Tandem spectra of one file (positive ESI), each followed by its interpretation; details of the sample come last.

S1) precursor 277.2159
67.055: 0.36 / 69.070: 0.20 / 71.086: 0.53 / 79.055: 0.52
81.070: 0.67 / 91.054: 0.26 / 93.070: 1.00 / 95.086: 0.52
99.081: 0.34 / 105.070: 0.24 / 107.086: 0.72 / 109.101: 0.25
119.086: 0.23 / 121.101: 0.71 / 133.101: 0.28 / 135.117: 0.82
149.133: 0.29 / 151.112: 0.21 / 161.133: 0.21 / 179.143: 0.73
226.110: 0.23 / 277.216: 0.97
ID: The ion is C18H29O2+. (p = 1.00). It comes off at 5.2 min.
Peak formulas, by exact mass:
67.055: C5H7+
69.070: C5H9+
71.086: C5H11+
79.055: C6H7+
81.070: C6H9+
91.054: C7H7+
93.070: C7H9+
95.086: C7H11+
99.081: C6H11O+
105.070: C8H9+
107.086: C8H11+
109.101: C8H13+
119.086: C9H11+
133.101: C10H13+
135.117: C10H15+
149.133: C11H17+
151.112: C10H15O+
161.133: C12H17+
179.143: C12H19O+ (loss of C6H10O)
277.216: C18H29O2+ precursor

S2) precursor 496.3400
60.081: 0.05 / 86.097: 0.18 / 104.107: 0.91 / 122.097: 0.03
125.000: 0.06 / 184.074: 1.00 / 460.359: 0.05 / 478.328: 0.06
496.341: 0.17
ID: Level 3: LPC 16:0 | C24H50NO7P | [M+H]+. It comes off at 5.2 min.
Peak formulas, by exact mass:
60.081: C3H10N+
86.097: C5H12N+
104.107: C5H14NO+
125.000: C2H6O4P+
184.074: C5H15NO4P+
478.328: C24H49NO6P+ (loss of H2O)
496.341: C24H51NO7P+ precursor

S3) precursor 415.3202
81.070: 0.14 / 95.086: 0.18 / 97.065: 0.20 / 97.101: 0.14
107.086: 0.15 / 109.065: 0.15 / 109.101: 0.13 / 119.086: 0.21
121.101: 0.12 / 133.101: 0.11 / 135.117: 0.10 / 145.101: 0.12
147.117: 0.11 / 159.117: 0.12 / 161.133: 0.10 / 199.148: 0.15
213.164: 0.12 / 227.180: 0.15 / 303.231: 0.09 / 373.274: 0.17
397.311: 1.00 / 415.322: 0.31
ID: The ion is C27H43O3+. Likely class: Steroids and steroid derivatives. (p = 1.00). It comes off at 5.3 min.
Peak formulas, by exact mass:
81.070: C6H9+
95.086: C7H11+
97.065: C6H9O+
97.101: C7H13+
107.086: C8H11+
109.065: C7H9O+
109.101: C8H13+
119.086: C9H11+
133.101: C10H13+
135.117: C10H15+
145.101: C11H13+
147.117: C11H15+
159.117: C12H15+
161.133: C12H17+
199.148: C15H19+
213.164: C16H21+
227.180: C17H23+
303.231: C20H31O2+
373.274: C24H37O3+ (loss of C3H6)
397.311: C27H41O2+ (loss of H2O)
415.322: C27H43O3+ precursor

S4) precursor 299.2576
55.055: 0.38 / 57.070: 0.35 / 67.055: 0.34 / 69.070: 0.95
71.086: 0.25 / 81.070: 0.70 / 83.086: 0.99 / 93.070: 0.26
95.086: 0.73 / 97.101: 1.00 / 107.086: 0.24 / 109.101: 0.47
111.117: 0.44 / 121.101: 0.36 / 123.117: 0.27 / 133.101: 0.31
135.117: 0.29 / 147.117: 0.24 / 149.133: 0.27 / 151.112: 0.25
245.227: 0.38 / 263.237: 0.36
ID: The ion is C18H35O3+. (p = 1.00). It comes off at 5.3 min.
Peak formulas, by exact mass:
55.055: C4H7+
57.070: C4H9+
67.055: C5H7+
69.070: C5H9+
71.086: C5H11+
81.070: C6H9+
83.086: C6H11+
93.070: C7H9+
95.086: C7H11+
97.101: C7H13+
107.086: C8H11+
109.101: C8H13+
111.117: C8H15+
123.117: C9H15+
133.101: C10H13+
135.117: C10H15+
147.117: C11H15+
149.133: C11H17+
151.112: C10H15O+
245.227: C18H29+ (loss of 3 H2O)
263.237: C18H31O+ (loss of 2 H2O)

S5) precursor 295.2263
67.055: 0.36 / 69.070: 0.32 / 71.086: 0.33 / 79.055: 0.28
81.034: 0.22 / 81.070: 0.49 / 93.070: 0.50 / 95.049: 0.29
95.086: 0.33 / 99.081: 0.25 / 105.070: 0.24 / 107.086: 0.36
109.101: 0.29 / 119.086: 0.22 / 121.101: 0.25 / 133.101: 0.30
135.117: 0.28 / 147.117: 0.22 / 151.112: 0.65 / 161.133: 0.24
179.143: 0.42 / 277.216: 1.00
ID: The ion is C18H31O3+. Likely class: Fatty Acyls. (p = 1.00). It comes off at 5.3 min.
Peak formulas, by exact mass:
67.055: C5H7+
69.070: C5H9+
71.086: C5H11+
79.055: C6H7+
81.034: C5H5O+
81.070: C6H9+
93.070: C7H9+
95.049: C6H7O+
95.086: C7H11+
99.081: C6H11O+
105.070: C8H9+
107.086: C8H11+
109.101: C8H13+
119.086: C9H11+
133.101: C10H13+
135.117: C10H15+
147.117: C11H15+
151.112: C10H15O+
161.133: C12H17+
179.143: C12H19O+
277.216: C18H29O2+ (loss of H2O)

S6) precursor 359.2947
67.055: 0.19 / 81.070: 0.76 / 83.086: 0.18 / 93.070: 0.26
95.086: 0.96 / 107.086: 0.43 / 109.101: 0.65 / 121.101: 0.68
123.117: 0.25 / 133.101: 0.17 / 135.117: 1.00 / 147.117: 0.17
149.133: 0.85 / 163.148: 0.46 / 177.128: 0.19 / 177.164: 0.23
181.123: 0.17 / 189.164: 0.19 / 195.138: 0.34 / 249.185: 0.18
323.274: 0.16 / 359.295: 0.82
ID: The ion is C24H39O2+. Likely class: Steroids and steroid derivatives. (p = 1.00). It comes off at 5.3 min.
Peak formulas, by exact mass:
67.055: C5H7+
81.070: C6H9+
83.086: C6H11+
93.070: C7H9+
95.086: C7H11+
107.086: C8H11+
109.101: C8H13+
123.117: C9H15+
133.101: C10H13+
135.117: C10H15+
147.117: C11H15+
149.133: C11H17+
163.148: C12H19+
177.128: C12H17O+
177.164: C13H21+
181.123: C11H17O2+
189.164: C14H21+
195.138: C12H19O2+
249.185: C16H25O2+
323.274: C24H35+ (loss of 2 H2O)
359.295: C24H39O2+ precursor

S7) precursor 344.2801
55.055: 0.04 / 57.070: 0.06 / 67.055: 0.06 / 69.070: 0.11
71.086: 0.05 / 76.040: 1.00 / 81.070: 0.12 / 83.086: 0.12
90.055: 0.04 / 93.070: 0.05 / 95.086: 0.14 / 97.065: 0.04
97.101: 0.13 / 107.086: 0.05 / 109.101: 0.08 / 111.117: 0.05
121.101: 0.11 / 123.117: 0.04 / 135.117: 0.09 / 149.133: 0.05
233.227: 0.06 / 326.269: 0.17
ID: The ion is C19H38NO4+. Likely class: Carboxylic acids and derivatives. (p = 1.00). It comes off at 5.4 min.
Peak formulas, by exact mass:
57.070: C4H9+
67.055: C5H7+
69.070: C5H9+
71.086: C5H11+
76.040: C2H6NO2+
81.070: C6H9+
83.086: C6H11+
93.070: C7H9+
95.086: C7H11+
97.101: C7H13+
107.086: C8H11+
109.101: C8H13+
111.117: C8H15+
123.117: C9H15+
135.117: C10H15+
149.133: C11H17+
233.227: C17H29+
326.269: C19H36NO3+ (loss of H2O)

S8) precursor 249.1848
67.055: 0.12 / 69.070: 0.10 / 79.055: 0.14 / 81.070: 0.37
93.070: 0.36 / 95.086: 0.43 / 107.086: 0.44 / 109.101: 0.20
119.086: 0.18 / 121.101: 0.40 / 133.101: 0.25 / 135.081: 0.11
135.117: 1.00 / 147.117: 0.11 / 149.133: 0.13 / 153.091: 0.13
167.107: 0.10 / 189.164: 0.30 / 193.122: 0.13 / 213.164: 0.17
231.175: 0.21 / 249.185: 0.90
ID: The ion is C16H25O2+. (p = 1.00). It comes off at 5.4 min.
Peak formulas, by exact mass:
67.055: C5H7+
69.070: C5H9+
79.055: C6H7+
81.070: C6H9+
93.070: C7H9+
95.086: C7H11+
107.086: C8H11+
109.101: C8H13+
119.086: C9H11+
133.101: C10H13+
135.081: C9H11O+
135.117: C10H15+
147.117: C11H15+
149.133: C11H17+
153.091: C9H13O2+ (loss of C7H12)
167.107: C10H15O2+ (loss of C6H10)
189.164: C14H21+ (loss of C2H4O2)
193.122: C12H17O2+ (loss of C4H8)
213.164: C16H21+ (loss of 2 H2O)
231.175: C16H23O+ (loss of H2O)
249.185: C16H25O2+ precursor

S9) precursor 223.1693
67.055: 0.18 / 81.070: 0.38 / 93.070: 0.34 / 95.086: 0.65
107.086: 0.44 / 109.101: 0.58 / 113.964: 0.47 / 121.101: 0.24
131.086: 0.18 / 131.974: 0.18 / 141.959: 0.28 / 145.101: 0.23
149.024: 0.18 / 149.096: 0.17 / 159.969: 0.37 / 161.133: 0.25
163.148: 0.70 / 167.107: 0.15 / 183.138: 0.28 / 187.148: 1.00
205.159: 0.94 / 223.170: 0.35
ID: The ion is C14H23O2+. (p = 1.00). It comes off at 5.4 min.
Peak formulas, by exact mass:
67.055: C5H7+
81.070: C6H9+
93.070: C7H9+
95.086: C7H11+
107.086: C8H11+
109.101: C8H13+
145.101: C11H13+ (loss of C3H10O2)
149.096: C10H13O+ (loss of C4H10O)
161.133: C12H17+ (loss of C2H6O2)
163.148: C12H19+ (loss of C2H4O2)
167.107: C10H15O2+ (loss of C4H8)
183.138: C11H19O2+ (loss of C3H4)
187.148: C14H19+ (loss of 2 H2O)
205.159: C14H21O+ (loss of H2O)
223.170: C14H23O2+ precursor

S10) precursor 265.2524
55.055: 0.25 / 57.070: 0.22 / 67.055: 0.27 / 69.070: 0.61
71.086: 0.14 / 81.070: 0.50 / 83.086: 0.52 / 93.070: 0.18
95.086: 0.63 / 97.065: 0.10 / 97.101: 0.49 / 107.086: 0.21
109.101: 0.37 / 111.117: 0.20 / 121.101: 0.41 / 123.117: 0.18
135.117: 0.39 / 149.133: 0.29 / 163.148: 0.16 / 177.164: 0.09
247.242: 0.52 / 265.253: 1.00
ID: The ion is C18H33O+. Likely class: Fatty Acyls. (p = 1.00). It comes off at 5.4 min.
Peak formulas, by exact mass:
55.055: C4H7+
57.070: C4H9+
67.055: C5H7+
69.070: C5H9+
71.086: C5H11+
81.070: C6H9+
83.086: C6H11+
93.070: C7H9+
95.086: C7H11+
97.065: C6H9O+
97.101: C7H13+
107.086: C8H11+
109.101: C8H13+
111.117: C8H15+
123.117: C9H15+
135.117: C10H15+
149.133: C11H17+
163.148: C12H19+
177.164: C13H21+ (loss of C5H12O)
247.242: C18H31+ (loss of H2O)
265.253: C18H33O+ precursor

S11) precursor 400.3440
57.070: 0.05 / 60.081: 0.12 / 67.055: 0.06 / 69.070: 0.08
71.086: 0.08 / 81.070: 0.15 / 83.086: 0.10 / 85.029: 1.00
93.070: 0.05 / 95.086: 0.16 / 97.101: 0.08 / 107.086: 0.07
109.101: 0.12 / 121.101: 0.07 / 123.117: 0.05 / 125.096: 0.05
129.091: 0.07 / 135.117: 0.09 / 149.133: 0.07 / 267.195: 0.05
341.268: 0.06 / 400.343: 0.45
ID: Fragments are those of a acylcarnitine. Mass fits CAR 16:0, C23H45NO4, as [M+H]+. It comes off at 5.4 min.
Peak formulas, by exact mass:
57.070: C4H9+
60.081: C3H10N+
67.055: C5H7+
69.070: C5H9+
71.086: C5H11+
81.070: C6H9+
83.086: C6H11+
85.029: C4H5O2+
93.070: C7H9+
95.086: C7H11+
97.101: C7H13+
107.086: C8H11+
109.101: C8H13+
123.117: C9H15+
125.096: C8H13O+
129.091: C7H13O2+
135.117: C10H15+
149.133: C11H17+
341.268: C20H37O4+ (loss of C3H9N)
400.343: C23H46NO4+ precursor

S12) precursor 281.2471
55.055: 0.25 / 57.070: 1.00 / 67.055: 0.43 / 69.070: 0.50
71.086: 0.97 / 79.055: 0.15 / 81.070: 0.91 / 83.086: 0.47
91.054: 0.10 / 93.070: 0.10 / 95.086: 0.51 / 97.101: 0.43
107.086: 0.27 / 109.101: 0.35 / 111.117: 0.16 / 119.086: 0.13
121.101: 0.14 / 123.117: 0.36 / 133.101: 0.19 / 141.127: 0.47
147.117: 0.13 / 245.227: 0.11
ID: The ion is C18H33O2+. Likely class: Fatty Acyls. (p = 1.00). It comes off at 5.5 min.
Peak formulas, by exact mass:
55.055: C4H7+
57.070: C4H9+
67.055: C5H7+
69.070: C5H9+
71.086: C5H11+
79.055: C6H7+
81.070: C6H9+
83.086: C6H11+
91.054: C7H7+
93.070: C7H9+
95.086: C7H11+
97.101: C7H13+
107.086: C8H11+
109.101: C8H13+
111.117: C8H15+
119.086: C9H11+
123.117: C9H15+
133.101: C10H13+
141.127: C9H17O+
147.117: C11H15+
245.227: C18H29+ (loss of 2 H2O)

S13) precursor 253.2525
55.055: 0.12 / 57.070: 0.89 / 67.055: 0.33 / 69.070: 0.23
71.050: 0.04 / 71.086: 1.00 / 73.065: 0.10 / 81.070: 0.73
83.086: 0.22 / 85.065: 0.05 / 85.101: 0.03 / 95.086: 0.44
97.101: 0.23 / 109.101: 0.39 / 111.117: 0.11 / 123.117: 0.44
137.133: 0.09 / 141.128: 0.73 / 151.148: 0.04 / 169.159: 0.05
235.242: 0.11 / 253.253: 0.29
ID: The ion is C17H33O+. Likely class: Fatty Acyls. (p = 1.00). It comes off at 5.5 min.
Peak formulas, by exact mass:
55.055: C4H7+
57.070: C4H9+
67.055: C5H7+
69.070: C5H9+
71.086: C5H11+
73.065: C4H9O+
81.070: C6H9+
83.086: C6H11+
85.065: C5H9O+
95.086: C7H11+
97.101: C7H13+
109.101: C8H13+
111.117: C8H15+
123.117: C9H15+
137.133: C10H17+
141.128: C9H17O+
169.159: C11H21O+ (loss of C6H12)
235.242: C17H31+ (loss of H2O)
253.253: C17H33O+ precursor

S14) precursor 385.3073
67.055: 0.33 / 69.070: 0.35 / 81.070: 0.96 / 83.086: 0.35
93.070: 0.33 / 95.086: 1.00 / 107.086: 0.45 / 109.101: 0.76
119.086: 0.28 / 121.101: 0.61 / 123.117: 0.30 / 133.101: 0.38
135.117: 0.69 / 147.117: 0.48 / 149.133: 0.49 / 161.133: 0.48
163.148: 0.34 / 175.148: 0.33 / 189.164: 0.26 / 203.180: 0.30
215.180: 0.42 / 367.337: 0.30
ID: Unknown. It comes off at 5.5 min.

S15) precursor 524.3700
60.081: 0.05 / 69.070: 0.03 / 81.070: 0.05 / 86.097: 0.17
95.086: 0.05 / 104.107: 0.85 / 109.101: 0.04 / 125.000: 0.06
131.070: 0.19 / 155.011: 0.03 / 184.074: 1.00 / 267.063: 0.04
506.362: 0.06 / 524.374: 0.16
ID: Level 3: LPC 18:0 | C26H54NO7P | [M+H]+. Branching and the place of the chain on the backbone are not determined. It comes off at 5.5 min.
Peak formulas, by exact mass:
60.081: C3H10N+
81.070: C6H9+
86.097: C5H12N+
95.086: C7H11+
104.107: C5H14NO+
125.000: C2H6O4P+
131.070: C6H11O3+
184.074: C5H15NO4P+
506.362: C26H53NO6P+ (loss of H2O)
524.374: C26H55NO7P+ precursor

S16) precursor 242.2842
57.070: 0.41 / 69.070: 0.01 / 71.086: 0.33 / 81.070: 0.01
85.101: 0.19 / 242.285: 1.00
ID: The ion is C16H36N+. Likely class: Organonitrogen compounds. (p = 1.00). It comes off at 5.5 min.
Peak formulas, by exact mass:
57.070: C4H9+
71.086: C5H11+
85.101: C6H13+
242.285: C16H36N+ precursor

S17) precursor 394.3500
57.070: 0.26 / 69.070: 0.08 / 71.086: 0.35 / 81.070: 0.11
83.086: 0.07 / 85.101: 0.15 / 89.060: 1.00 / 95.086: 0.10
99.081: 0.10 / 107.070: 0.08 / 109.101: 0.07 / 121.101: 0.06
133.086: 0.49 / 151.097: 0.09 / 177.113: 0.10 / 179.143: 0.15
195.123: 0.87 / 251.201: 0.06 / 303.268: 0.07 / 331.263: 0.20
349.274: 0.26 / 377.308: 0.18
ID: Likely formula C21H44O5 ([M+NH4]+, ion C21H48NO5+). (p = 0.92). It comes off at 5.6 min.
Peak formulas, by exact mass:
57.070: C4H9+
69.070: C5H9+
71.086: C5H11+
81.070: C6H9+
83.086: C6H11+
85.101: C6H13+
95.086: C7H11+
99.081: C6H11O+
107.070: C4H11O3+
109.101: C8H13+
151.097: C6H15O4+
179.143: C12H19O+
195.123: C8H19O5+
Structure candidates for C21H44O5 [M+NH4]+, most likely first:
2-[2-[2-(2-tridecoxyethoxy)ethoxy]ethoxy]ethanol, CCCCCCCCCCCCCOCCOCCOCCOCCO: 30%
2-[2-[2-[2-(11-methyldodecoxy)ethoxy]ethoxy]ethoxy]ethanol, CC(C)CCCCCCCCCCOCCOCCOCCOCCO: 5%
other: 65%

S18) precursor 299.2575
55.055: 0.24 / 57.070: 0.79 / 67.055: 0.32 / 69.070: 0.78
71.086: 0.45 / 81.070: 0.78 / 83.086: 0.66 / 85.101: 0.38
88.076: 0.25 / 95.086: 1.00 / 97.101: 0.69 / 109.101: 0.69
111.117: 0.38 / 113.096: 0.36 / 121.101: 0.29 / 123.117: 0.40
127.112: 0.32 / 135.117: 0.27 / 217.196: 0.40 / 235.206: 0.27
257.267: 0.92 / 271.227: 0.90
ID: The ion is C18H35O3+. (p = 1.00). It comes off at 5.6 min.
Peak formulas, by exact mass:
55.055: C4H7+
57.070: C4H9+
67.055: C5H7+
69.070: C5H9+
71.086: C5H11+
81.070: C6H9+
83.086: C6H11+
85.101: C6H13+
95.086: C7H11+
97.101: C7H13+
109.101: C8H13+
111.117: C8H15+
113.096: C7H13O+
123.117: C9H15+
127.112: C8H15O+
135.117: C10H15+
217.196: C16H25+ (loss of C2H10O3)
235.206: C16H27O+ (loss of C2H8O2)
271.227: C16H31O3+ (loss of C2H4)

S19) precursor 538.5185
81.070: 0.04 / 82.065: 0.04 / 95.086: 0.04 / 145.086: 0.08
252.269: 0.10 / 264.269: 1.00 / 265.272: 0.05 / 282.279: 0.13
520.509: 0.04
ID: Level 3: Cer 18:1;O2/16:0 | C34H67NO3 | [M+H]+. It comes off at 5.6 min.
Peak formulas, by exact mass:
81.070: C6H9+
82.065: C5H8N+
95.086: C7H11+
145.086: C7H13O3+
252.269: C17H34N+
264.269: C18H34N+
282.279: C18H36NO+
520.509: C34H66NO2+ (loss of H2O)

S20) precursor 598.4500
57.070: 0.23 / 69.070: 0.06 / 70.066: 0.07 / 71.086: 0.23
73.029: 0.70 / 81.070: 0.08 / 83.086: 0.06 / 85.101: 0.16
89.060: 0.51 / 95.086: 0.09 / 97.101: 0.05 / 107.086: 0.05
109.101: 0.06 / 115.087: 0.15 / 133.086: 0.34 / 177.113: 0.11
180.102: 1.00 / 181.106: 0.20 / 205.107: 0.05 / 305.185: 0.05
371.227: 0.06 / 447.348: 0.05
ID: The ion is C30H64NO10+. Likely class: Carboxylic acids and derivatives. (p = 0.99). It comes off at 5.6 min.
Peak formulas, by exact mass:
57.070: C4H9+
69.070: C5H9+
71.086: C5H11+
73.029: C3H5O2+
81.070: C6H9+
83.086: C6H11+
85.101: C6H13+
89.060: C4H9O2+
95.086: C7H11+
97.101: C7H13+
107.086: C8H11+
109.101: C8H13+
133.086: C6H13O3+
177.113: C8H17O4+
180.102: C10H14NO2+
205.107: C9H17O5+
371.227: C16H35O9+

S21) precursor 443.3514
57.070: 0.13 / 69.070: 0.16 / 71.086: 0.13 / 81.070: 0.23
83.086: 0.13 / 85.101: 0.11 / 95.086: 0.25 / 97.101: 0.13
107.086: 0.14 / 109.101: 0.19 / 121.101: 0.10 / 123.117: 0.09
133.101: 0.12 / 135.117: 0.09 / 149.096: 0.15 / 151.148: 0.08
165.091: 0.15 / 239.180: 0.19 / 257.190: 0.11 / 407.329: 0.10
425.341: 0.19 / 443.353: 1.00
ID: Level 3: related to the [M+H-H2O]+ ion of cholestan-6-oxo-3,5-diol (LMST01010126), CC(C)CCCC(C)C1CCC2C3CC(=O)C4(O)CC(O)CCC4(C)C3CCC12C, with +C2H2O (+42.0106 Da). (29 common, 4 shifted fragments) That gives C29H47O3+. Treat the relationship as a lead only. It comes off at 5.7 min.
Peak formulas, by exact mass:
57.070: C4H9+
69.070: C5H9+
71.086: C5H11+
81.070: C6H9+
83.086: C6H11+
95.086: C7H11+
97.101: C7H13+
107.086: C8H11+
109.101: C8H13+
123.117: C9H15+
133.101: C10H13+
135.117: C10H15+
149.096: C10H13O+
257.190: C18H25O+
407.329: C29H43O+ (loss of 2 H2O)
425.341: C29H45O2+ (loss of H2O)
443.353: C29H47O3+ precursor

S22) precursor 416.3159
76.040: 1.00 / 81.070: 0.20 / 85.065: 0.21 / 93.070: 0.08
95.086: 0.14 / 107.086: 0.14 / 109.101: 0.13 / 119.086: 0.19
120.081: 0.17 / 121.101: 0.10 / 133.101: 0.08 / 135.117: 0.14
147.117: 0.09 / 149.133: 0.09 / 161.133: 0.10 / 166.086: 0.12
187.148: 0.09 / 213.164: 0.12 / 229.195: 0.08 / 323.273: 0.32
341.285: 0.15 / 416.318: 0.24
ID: The ion is C26H42NO3+. Likely class: Steroids and steroid derivatives. (p = 1.00). It comes off at 5.7 min.
Peak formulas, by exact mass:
76.040: C2H6NO2+
81.070: C6H9+
85.065: C5H9O+
93.070: C7H9+
95.086: C7H11+
107.086: C8H11+
109.101: C8H13+
119.086: C9H11+
120.081: C8H10N+
133.101: C10H13+
135.117: C10H15+
147.117: C11H15+
149.133: C11H17+
161.133: C12H17+
166.086: C9H12NO2+
187.148: C14H19+
213.164: C16H21+
229.195: C17H25+
323.273: C24H35+ (loss of C2H7NO3)
341.285: C24H37O+ (loss of C2H5NO2)
416.318: C26H42NO3+ precursor

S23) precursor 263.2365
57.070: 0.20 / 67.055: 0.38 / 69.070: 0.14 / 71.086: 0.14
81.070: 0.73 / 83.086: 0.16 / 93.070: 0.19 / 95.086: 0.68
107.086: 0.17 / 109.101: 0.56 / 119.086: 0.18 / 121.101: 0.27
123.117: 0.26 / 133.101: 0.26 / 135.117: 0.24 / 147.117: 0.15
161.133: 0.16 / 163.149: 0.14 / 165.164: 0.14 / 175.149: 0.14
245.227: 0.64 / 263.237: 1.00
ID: The ion is C18H31O+. (p = 1.00). It comes off at 5.7 min.
Peak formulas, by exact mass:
57.070: C4H9+
67.055: C5H7+
69.070: C5H9+
71.086: C5H11+
81.070: C6H9+
83.086: C6H11+
93.070: C7H9+
95.086: C7H11+
107.086: C8H11+
109.101: C8H13+
119.086: C9H11+
123.117: C9H15+
133.101: C10H13+
135.117: C10H15+
147.117: C11H15+
161.133: C12H17+
163.149: C12H19+
165.164: C12H21+ (loss of C6H10O)
175.149: C13H19+ (loss of C5H12O)
245.227: C18H29+ (loss of H2O)
263.237: C18H31O+ precursor

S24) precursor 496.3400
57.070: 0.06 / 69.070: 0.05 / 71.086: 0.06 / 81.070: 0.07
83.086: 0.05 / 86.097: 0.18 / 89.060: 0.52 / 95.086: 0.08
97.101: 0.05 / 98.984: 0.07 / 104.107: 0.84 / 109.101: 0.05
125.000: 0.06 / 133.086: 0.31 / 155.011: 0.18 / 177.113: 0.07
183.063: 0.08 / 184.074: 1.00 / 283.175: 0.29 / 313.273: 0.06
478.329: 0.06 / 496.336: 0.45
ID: [M+H]+ of LPC 16:0, C24H50NO7P (rule-based lipid annotation). Branching and the place of the chain on the backbone are not determined. It comes off at 5.7 min.
Peak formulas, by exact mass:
57.070: C4H9+
69.070: C5H9+
71.086: C5H11+
81.070: C6H9+
83.086: C6H11+
86.097: C5H12N+
95.086: C7H11+
97.101: C7H13+
98.984: H4O4P+
104.107: C5H14NO+
109.101: C8H13+
125.000: C2H6O4P+
155.011: C3H8O5P+
184.074: C5H15NO4P+
313.273: C19H37O3+
478.329: C24H49NO6P+ (loss of H2O)
496.336: C24H51NO7P+ precursor

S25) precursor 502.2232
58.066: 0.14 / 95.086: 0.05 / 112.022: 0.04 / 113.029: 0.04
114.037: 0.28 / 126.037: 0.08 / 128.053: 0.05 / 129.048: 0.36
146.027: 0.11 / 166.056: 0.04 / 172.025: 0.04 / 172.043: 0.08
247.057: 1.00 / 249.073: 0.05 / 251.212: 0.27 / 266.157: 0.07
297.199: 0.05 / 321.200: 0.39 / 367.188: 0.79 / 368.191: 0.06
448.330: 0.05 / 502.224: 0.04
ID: No confident match or formula. It comes off at 5.7 min.

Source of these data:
Source: Homo sapiens
Mass spectrometer: Q Exactive
Study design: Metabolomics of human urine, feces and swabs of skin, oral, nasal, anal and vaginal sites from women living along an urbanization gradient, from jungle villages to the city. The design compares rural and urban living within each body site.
Method: C18 positive ESI, Q Exactive
Clinical group: healthy
Material: feces
Extract: ethanol-water (9:1)
Study: Amerindians UrbanizationGradient
